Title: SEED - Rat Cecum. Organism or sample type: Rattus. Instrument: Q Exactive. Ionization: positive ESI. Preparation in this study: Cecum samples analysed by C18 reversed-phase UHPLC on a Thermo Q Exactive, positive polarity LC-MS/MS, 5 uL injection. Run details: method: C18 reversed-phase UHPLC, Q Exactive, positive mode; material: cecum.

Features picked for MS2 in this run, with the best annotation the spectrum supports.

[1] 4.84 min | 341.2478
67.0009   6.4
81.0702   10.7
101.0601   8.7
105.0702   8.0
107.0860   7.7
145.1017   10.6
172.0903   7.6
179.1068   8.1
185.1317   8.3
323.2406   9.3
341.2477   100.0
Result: Composition C23H33O2+; not identified further. Likely class: Steroids and steroid derivatives.
Possible structures (probability): 27% Nor-3k, 7a-COOH, CC(CC(=O)O)C1CCC2C3C(O)CC4CC(=O)CCC4(C)C3CCC12C as [M+H-2H2O]+; 12% CC(CCC(=O)O)C1CCC2C3CCC4CC(O)CCC4(C)C3CC3OC312 as [M+H-2H2O]+; 3% Medrogestone, CC(=O)C1(C)CCC2C3C=C(C)C4=CC(=O)CCC4(C)C3CCC21C as [M+H]+; 3% CC12CCC3C(C(=O)CC4CC(O)CCC43C)C1CCC2CCCC(=O)O as [M+H-2H2O]+; 55% other
Peaks: 341.2477 precursor; 185.1317 C14H17+; 179.1068 C11H15O2+; 145.1017 C11H13+; 107.0860 C8H11+; 105.0702 C8H9+; 101.0601 C5H9O2+; 81.0702 C6H9+

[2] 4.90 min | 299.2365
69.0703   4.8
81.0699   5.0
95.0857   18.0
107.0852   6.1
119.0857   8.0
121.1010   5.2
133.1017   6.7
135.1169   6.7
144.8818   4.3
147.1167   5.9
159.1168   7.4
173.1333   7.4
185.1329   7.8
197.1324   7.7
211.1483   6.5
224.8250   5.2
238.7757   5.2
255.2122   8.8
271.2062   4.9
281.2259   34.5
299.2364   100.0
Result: Composition C21H31O+; not identified further. Likely class: Steroids and steroid derivatives.
Peaks: 299.2364 precursor; 281.2259 C21H29+; 271.2062 C19H27O+; 211.1483 C16H19+; 197.1324 C15H17+; 185.1329 C14H17+; 173.1333 C13H17+; 159.1168 C12H15+; 147.1167 C11H15+; 135.1169 C10H15+; 133.1017 C10H13+; 121.1010 C9H13+; 119.0857 C9H11+; 107.0852 C8H11+; 95.0857 C7H11+; 81.0699 C6H9+; 69.0703 C5H9+

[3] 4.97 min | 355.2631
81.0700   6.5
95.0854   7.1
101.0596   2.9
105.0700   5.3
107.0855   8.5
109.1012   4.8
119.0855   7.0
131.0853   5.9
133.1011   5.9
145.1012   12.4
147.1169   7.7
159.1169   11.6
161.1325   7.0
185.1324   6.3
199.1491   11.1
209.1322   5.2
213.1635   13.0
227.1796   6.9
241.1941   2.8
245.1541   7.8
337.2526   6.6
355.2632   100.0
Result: Composition C24H35O2+; not identified further. Likely class: Steroids and steroid derivatives.
Peaks: 355.2632 precursor; 337.2526 C24H33O+; 245.1541 C16H21O2+; 227.1796 C17H23+; 213.1635 C16H21+; 209.1322 C16H17+; 199.1491 C15H19+; 185.1324 C14H17+; 161.1325 C12H17+; 159.1169 C12H15+; 147.1169 C11H15+; 145.1012 C11H13+; 133.1011 C10H13+; 131.0853 C10H11+; 119.0855 C9H11+; 109.1012 C8H13+; 107.0855 C8H11+; 105.0700 C8H9+; 101.0596 C5H9O2+; 95.0854 C7H11+; 81.0700 C6H9+
